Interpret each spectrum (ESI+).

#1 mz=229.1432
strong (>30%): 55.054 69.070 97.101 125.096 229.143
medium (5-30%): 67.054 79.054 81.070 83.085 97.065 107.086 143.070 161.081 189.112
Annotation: Level 3: related to the [M+H-H2O]+ ion of Azelaic acid, O=C(O)CCCCCCCC(=O)O, with +C3H6O (+58.0419 Da). (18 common, 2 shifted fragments) Ion formula C12H21O4+. The scaffold is a hypothesis. Elutes at 377 s.
Annotated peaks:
  229.143 precursor
  125.096 C8H13O+
  107.086 C8H11+
  97.101 C7H13+
  83.085 C6H11+
  81.070 C6H9+
  79.054 C6H7+
  69.070 C5H9+
  67.054 C5H7+
  55.054 C4H7+

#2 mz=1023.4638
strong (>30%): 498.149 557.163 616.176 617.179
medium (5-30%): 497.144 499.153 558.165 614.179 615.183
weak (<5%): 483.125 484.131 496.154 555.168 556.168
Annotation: Unassigned. Elutes at 371 s.

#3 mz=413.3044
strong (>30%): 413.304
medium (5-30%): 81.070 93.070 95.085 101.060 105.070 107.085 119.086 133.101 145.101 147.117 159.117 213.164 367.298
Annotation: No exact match. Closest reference: Dehydroeburicoic acid, C=C(CCC(C(=O)O)C1CCC2(C)C3=CCC4C(C)(CCC(O)C4(C)C)C3=CCC12C)C(C)C ([M+H]+ 469.3676), shifted by -56.0626 (-C4H8). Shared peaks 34, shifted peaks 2. Ion C27H41O3+, neutral C27H40O3. The scaffold is a hypothesis. Elutes at 382 s.
Annotated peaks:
  413.304 precursor
  213.164 C16H21+
  159.117 C12H15+
  147.117 C11H15+
  145.101 C11H13+
  133.101 C10H13+
  119.086 C9H11+
  107.085 C8H11+
  105.070 C8H9+
  95.085 C7H11+
  93.070 C7H9+
  81.070 C6H9+

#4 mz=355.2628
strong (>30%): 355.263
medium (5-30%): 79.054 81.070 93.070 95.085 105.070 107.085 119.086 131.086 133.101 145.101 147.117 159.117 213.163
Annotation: The ion is C24H35O2+. Possibly formed in the source. Elutes at 376 s.
Annotated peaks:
  355.263 precursor
  213.163 C16H21+
  159.117 C12H15+
  147.117 C11H15+
  145.101 C11H13+
  133.101 C10H13+
  131.086 C10H11+
  119.086 C9H11+
  107.085 C8H11+
  105.070 C8H9+
  95.085 C7H11+
  93.070 C7H9+
  81.070 C6H9+
  79.054 C6H7+

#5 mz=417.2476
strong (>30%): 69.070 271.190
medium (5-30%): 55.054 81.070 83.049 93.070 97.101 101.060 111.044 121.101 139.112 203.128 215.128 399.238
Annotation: Ion C21H37O8+, likely [M+H]+ of C21H36O8; structure open. Elutes at 382 s.
Structure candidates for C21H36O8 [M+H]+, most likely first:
  20% CC(C)(COC(=O)CCCCCCCCC(=O)O)COC(=O)CCCCC(=O)O (in silico)
  80% something else
Annotated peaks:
  399.238 C21H35O7+ loss of H2O
  271.190 C15H27O4+
  215.128 C11H19O4+
  203.128 C10H19O4+
  139.112 C9H15O+
  121.101 C9H13+
  111.044 C6H7O2+
  101.060 C5H9O2+
  97.101 C7H13+
  93.070 C7H9+
  83.049 C5H7O+
  81.070 C6H9+
  69.070 C5H9+
  55.054 C4H7+

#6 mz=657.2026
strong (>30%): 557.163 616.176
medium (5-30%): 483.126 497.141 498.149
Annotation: Not annotated. Elutes at 370 s.

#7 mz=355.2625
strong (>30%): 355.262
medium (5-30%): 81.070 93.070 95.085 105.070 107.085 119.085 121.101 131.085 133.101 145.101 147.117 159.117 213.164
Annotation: The ion is C24H35O2+. Likely class: Steroids and steroid derivatives. Possibly formed in the source. Elutes at 373 s.
Annotated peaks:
  355.262 precursor
  213.164 C16H21+
  159.117 C12H15+
  147.117 C11H15+
  145.101 C11H13+
  133.101 C10H13+
  131.085 C10H11+
  121.101 C9H13+
  119.085 C9H11+
  107.085 C8H11+
  105.070 C8H9+
  95.085 C7H11+
  93.070 C7H9+
  81.070 C6H9+

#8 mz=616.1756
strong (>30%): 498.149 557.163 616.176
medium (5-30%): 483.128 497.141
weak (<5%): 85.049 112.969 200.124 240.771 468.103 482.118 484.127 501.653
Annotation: Not annotated. Elutes at 379 s.

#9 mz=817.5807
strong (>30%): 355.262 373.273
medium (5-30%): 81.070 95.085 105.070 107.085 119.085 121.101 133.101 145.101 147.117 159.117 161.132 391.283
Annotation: The ion is C48H81O10+. Elutes at 373 s.
Structure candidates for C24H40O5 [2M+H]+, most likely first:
  30% Muricholic acid, CC(CCC(=O)O)C1CCC2C3C(O)C(O)C4CC(O)CCC4(C)C3CCC12C
  3% 3a,4b,7a-trihydroxy-5b-cholanoic acid, CC(CCC(=O)O)C1CCC2C3C(O)CC4C(O)C(O)CCC4(C)C3CCC12C
  67% something else
Annotated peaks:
  391.283 C24H39O4+
  373.273 C24H37O3+
  355.262 C24H35O2+
  161.132 C12H17+
  159.117 C12H15+
  147.117 C11H15+
  145.101 C11H13+
  133.101 C10H13+
  121.101 C9H13+
  119.085 C9H11+
  107.085 C8H11+
  105.070 C8H9+
  95.085 C7H11+
  81.070 C6H9+

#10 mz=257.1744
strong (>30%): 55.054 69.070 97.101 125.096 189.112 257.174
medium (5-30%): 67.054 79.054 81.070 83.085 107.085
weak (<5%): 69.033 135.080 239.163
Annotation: Level 3: related to the [M+H]+ ion of Azelaic acid, O=C(O)CCCCCCCC(=O)O, with +C5H8 (+68.0626 Da). 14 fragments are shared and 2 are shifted. That gives C14H24O4 ([M+H]+). The link is tentative. Elutes at 380 s.
Annotated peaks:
  257.174 precursor
  189.112 C9H17O4+ loss of C5H8
  135.080 C9H11O+
  125.096 C8H13O+
  107.085 C8H11+
  97.101 C7H13+
  83.085 C6H11+
  81.070 C6H9+
  79.054 C6H7+
  69.070 C5H9+
  69.033 C4H5O+
  67.054 C5H7+
  55.054 C4H7+

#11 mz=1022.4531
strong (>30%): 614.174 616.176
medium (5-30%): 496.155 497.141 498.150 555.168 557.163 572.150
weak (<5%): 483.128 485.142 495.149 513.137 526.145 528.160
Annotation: Unassigned. Elutes at 374 s.

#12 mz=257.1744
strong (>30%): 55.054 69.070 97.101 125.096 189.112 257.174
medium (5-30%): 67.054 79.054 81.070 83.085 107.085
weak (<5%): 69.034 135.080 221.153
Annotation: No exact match. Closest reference: Azelaic acid, O=C(O)CCCCCCCC(=O)O ([M+H]+ 189.1121), shifted by +68.0626 (+C5H8). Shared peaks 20, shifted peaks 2. So [M+H]+ of C14H24O4. The formula is firmer than the structure. Elutes at 376 s.
Annotated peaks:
  257.174 precursor
  221.153 C14H21O2+ loss of 2 H2O
  189.112 C9H17O4+ loss of C5H8
  135.080 C9H11O+
  125.096 C8H13O+
  107.085 C8H11+
  97.101 C7H13+
  83.085 C6H11+
  81.070 C6H9+
  79.054 C6H7+
  69.070 C5H9+
  69.034 C4H5O+
  67.054 C5H7+
  55.054 C4H7+

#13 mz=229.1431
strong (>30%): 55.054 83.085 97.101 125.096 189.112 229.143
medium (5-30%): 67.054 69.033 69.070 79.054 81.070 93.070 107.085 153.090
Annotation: The ion is C12H21O4+. Elutes at 380 s.
Annotated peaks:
  229.143 precursor
  189.112 C9H17O4+ loss of C3H4
  153.090 C9H13O2+ loss of C3H8O2
  125.096 C8H13O+
  107.085 C8H11+
  97.101 C7H13+
  93.070 C7H9+
  83.085 C6H11+
  81.070 C6H9+
  79.054 C6H7+
  69.070 C5H9+
  69.033 C4H5O+
  67.054 C5H7+
  55.054 C4H7+

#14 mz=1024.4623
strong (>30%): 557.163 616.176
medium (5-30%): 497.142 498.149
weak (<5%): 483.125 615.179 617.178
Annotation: Not annotated. Elutes at 373 s.

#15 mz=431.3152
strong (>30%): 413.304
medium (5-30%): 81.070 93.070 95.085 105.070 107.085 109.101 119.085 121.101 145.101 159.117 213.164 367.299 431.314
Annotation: The ion is C27H43O4+. Elutes at 383 s.
Annotated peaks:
  431.314 precursor
  413.304 C27H41O3+ loss of H2O
  367.299 C26H39O+ loss of CH2O2 + H2O
  213.164 C16H21+
  159.117 C12H15+
  145.101 C11H13+
  121.101 C9H13+
  119.085 C9H11+
  109.101 C8H13+
  107.085 C8H11+
  105.070 C8H9+
  95.085 C7H11+
  93.070 C7H9+
  81.070 C6H9+

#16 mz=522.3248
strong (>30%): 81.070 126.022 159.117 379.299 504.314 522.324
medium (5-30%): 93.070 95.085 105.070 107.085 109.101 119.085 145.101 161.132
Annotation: Level 3: related to the [M+H-2H2O]+ ion of (((7a,12b)-7,12-dihydroxy-24-oxocholan-24-yl)amino)ethanesulfonic acid, CC(CCC(=O)NCCS(=O)(=O)O)C1CCC2C3C(O)CC4CCCCC4(C)C3CC(O)C12C, with +C3H6O (+58.0419 Da). (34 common, 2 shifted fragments) That gives C29H48NO5S+. The scaffold is a hypothesis. Elutes at 372 s.
Annotated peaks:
  522.324 precursor
  379.299 C27H39O+
  161.132 C12H17+
  159.117 C12H15+
  145.101 C11H13+
  126.022 C2H8NO3S+
  119.085 C9H11+
  109.101 C8H13+
  107.085 C8H11+
  105.070 C8H9+
  95.085 C7H11+
  93.070 C7H9+
  81.070 C6H9+

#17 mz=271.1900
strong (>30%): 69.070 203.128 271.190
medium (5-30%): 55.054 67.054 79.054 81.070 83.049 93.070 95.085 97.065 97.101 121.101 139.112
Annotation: The ion is C15H27O4+. Elutes at 381 s.
Annotated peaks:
  271.190 precursor
  203.128 C10H19O4+ loss of C5H8
  139.112 C9H15O+
  121.101 C9H13+
  97.101 C7H13+
  97.065 C6H9O+
  95.085 C7H11+
  93.070 C7H9+
  83.049 C5H7O+
  81.070 C6H9+
  79.054 C6H7+
  69.070 C5H9+
  67.054 C5H7+
  55.054 C4H7+

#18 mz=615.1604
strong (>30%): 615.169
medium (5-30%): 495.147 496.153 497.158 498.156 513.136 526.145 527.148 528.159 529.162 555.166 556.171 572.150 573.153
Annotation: No confident match or formula. Elutes at 376 s.

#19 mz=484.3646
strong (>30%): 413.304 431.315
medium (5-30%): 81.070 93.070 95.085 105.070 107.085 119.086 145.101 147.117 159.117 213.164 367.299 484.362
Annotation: The ion is C27H50NO6+. Likely class: Steroids and steroid derivatives. Elutes at 381 s.
Annotated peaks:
  484.362 precursor
  431.315 C27H43O4+ loss of 2 H2O + NH3
  413.304 C27H41O3+ loss of H9NO3
  367.299 C26H39O+
  213.164 C16H21+
  159.117 C12H15+
  147.117 C11H15+
  145.101 C11H13+
  119.086 C9H11+
  107.085 C8H11+
  105.070 C8H9+
  95.085 C7H11+
  93.070 C7H9+
  81.070 C6H9+

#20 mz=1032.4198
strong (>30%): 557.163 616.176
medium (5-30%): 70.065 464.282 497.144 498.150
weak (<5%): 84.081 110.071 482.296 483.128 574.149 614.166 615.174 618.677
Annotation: Unknown. Elutes at 377 s.

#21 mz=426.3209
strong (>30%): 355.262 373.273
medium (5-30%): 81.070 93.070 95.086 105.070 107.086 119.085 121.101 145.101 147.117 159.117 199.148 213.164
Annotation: [M+NH4]+ of cholic acid (C24H40O5); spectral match. CC(CCC(=O)O)C1CCC2C3C(O)CC4CC(O)CCC4(C)C3CC(O)C12C. Elutes at 376 s.
Annotated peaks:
  373.273 C24H37O3+ loss of 2 H2O + NH3
  355.262 C24H35O2+ loss of H9NO3
  213.164 C16H21+
  199.148 C15H19+
  159.117 C12H15+
  147.117 C11H15+
  145.101 C11H13+
  121.101 C9H13+
  119.085 C9H11+
  107.086 C8H11+
  105.070 C8H9+
  95.086 C7H11+
  93.070 C7H9+
  81.070 C6H9+

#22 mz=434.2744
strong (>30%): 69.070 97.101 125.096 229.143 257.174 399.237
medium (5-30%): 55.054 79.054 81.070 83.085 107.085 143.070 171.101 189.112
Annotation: Ion C21H40NO8+, likely [M+NH4]+ of C21H36O8; structure open. Elutes at 378 s.
Structure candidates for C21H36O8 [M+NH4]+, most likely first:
  21% CC(C)(COC(=O)CCCCCCCC(=O)O)COC(=O)CCCCCC(=O)O (in silico)
  79% something else
Annotated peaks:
  399.237 C21H35O7+ loss of H2O + NH3
  257.174 C14H25O4+
  229.143 C12H21O4+
  189.112 C9H17O4+
  171.101 C9H15O3+
  143.070 C7H11O3+
  125.096 C8H13O+
  107.085 C8H11+
  97.101 C7H13+
  83.085 C6H11+
  81.070 C6H9+
  79.054 C6H7+
  69.070 C5H9+
  55.054 C4H7+

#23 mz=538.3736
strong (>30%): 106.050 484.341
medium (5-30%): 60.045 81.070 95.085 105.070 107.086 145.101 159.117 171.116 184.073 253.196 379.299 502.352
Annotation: Ion C30H52NO7+, likely [M+H]+ of C30H51NO7; structure open. Elutes at 380 s.
Structure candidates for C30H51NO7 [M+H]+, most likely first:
  15% CC(CCCC(C)C1CCC2C3C(O)CC4CC(O)CCC4(C)C3CC(O)C12C)C(=O)NC(CO)C(=O)O (in silico)
  85% something else
Annotated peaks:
  502.352 C30H48NO5+ loss of 2 H2O
  484.341 C30H46NO4+ loss of 3 H2O
  379.299 C27H39O+
  253.196 C19H25+
  184.073 C9H12O4+•
  171.116 C13H15+
  159.117 C12H15+
  145.101 C11H13+
  107.086 C8H11+
  106.050 C3H8NO3+
  105.070 C8H9+
  95.085 C7H11+
  81.070 C6H9+
  60.045 C2H6NO+

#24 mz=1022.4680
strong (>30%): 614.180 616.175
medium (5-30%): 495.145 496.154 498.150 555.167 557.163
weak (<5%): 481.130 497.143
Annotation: No annotation. Elutes at 371 s.

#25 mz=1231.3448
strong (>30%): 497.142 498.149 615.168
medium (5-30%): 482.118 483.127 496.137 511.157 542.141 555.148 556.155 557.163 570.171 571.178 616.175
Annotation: Unknown. Elutes at 371 s.

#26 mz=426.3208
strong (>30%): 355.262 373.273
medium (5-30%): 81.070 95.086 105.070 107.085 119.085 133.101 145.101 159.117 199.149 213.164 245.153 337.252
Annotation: [M+NH4]+ of cholic acid (C24H40O5); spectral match. CC(CCC(=O)O)C1CCC2C3C(O)CC4CC(O)CCC4(C)C3CC(O)C12C No standard was run, so an isomer is possible. Elutes at 381 s.
Annotated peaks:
  373.273 C24H37O3+ loss of 2 H2O + NH3
  355.262 C24H35O2+ loss of H9NO3
  337.252 C24H33O+ loss of H11NO4
  213.164 C16H21+
  199.149 C15H19+
  159.117 C12H15+
  145.101 C11H13+
  133.101 C10H13+
  119.085 C9H11+
  107.085 C8H11+
  105.070 C8H9+
  95.086 C7H11+
  81.070 C6H9+

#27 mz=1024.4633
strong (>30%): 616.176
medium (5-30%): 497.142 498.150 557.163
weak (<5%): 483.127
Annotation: Not annotated. Elutes at 370 s.

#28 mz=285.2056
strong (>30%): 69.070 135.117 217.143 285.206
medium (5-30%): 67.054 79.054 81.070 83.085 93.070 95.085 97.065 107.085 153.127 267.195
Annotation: The ion is C16H29O4+. Elutes at 373 s.
Annotated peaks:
  285.206 precursor
  267.195 C16H27O3+ loss of H2O
  217.143 C11H21O4+ loss of C5H8
  153.127 C10H17O+
  135.117 C10H15+
  107.085 C8H11+
  97.065 C6H9O+
  95.085 C7H11+
  93.070 C7H9+
  83.085 C6H11+
  81.070 C6H9+
  79.054 C6H7+
  69.070 C5H9+
  67.054 C5H7+

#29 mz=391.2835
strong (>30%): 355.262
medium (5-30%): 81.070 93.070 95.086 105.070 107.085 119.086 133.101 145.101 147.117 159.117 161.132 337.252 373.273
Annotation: The ion is C24H39O4+. Possibly formed in the source. Elutes at 374 s.
Annotated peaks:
  373.273 C24H37O3+ loss of H2O
  355.262 C24H35O2+ loss of 2 H2O
  337.252 C24H33O+ loss of 3 H2O
  161.132 C12H17+
  159.117 C12H15+
  147.117 C11H15+
  145.101 C11H13+
  133.101 C10H13+
  119.086 C9H11+
  107.085 C8H11+
  105.070 C8H9+
  95.086 C7H11+
  93.070 C7H9+
  81.070 C6H9+

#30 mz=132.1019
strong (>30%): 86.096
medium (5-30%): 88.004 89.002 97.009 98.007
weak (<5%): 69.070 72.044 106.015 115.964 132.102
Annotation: Ion C6H14NO2+, likely [M+H]+ of C6H13NO2; structure open. Elutes at 377 s.
Structure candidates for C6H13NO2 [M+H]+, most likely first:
  13% Leucine, CC(C)CC(N)C(=O)O
  6% Isoleucine, CCC(C)C(N)C(=O)O
  4% Norleucine, CCCCC(N)C(=O)O
  77% something else
Annotated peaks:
  132.102 precursor
  86.096 C5H12N+ loss of CH2O2

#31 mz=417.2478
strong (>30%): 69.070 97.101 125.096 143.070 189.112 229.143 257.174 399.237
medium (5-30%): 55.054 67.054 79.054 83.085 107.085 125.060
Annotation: Ion C21H37O8+, likely [M+H]+ of C21H36O8; structure open. Elutes at 378 s.
Structure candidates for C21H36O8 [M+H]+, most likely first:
  18% CC(C)(COC(=O)CCCCCCCC(=O)O)COC(=O)CCCCCC(=O)O (in silico)
  82% something else
Annotated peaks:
  399.237 C21H35O7+ loss of H2O
  257.174 C14H25O4+
  229.143 C12H21O4+
  189.112 C9H17O4+
  143.070 C7H11O3+
  125.096 C8H13O+
  125.060 C7H9O2+
  107.085 C8H11+
  97.101 C7H13+
  83.085 C6H11+
  79.054 C6H7+
  69.070 C5H9+
  67.054 C5H7+
  55.054 C4H7+

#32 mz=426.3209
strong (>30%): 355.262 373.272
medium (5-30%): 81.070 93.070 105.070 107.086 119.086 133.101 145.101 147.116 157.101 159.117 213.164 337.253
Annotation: Level 2: cholic acid | C24H40O5 | [M+NH4]+ | CC(CCC(=O)O)C1CCC2C3C(O)CC4CC(O)CCC4(C)C3CC(O)C12C Stereochemistry is not determined. Elutes at 372 s.
Annotated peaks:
  373.272 C24H37O3+ loss of 2 H2O + NH3
  355.262 C24H35O2+ loss of H9NO3
  337.253 C24H33O+ loss of H11NO4
  213.164 C16H21+
  159.117 C12H15+
  157.101 C12H13+
  147.116 C11H15+
  145.101 C11H13+
  133.101 C10H13+
  119.086 C9H11+
  107.086 C8H11+
  105.070 C8H9+
  93.070 C7H9+
  81.070 C6H9+

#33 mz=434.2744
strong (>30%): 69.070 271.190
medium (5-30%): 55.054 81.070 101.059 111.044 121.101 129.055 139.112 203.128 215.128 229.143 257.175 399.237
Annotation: Ion C21H40NO8+, likely [M+NH4]+ of C21H36O8; structure open. Elutes at 382 s.
Structure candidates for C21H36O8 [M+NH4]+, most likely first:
  19% CC(C)(COC(=O)CCCCCCCCC(=O)O)COC(=O)CCCCC(=O)O (in silico)
  81% something else
Annotated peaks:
  399.237 C21H35O7+ loss of H2O + NH3
  271.190 C15H27O4+
  257.175 C14H25O4+
  229.143 C12H21O4+
  215.128 C11H19O4+
  203.128 C10H19O4+
  139.112 C9H15O+
  129.055 C6H9O3+
  121.101 C9H13+
  111.044 C6H7O2+
  101.059 C5H9O2+
  81.070 C6H9+
  69.070 C5H9+
  55.054 C4H7+

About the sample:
Source: Mus musculus
Mass spectrometer: Q Exactive
Preparation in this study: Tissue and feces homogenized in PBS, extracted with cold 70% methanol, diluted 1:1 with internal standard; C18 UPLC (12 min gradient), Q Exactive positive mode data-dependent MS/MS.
Extract: 70% methanol
Material: blood serum
Dataset: BAAT knockout mouse metabolome
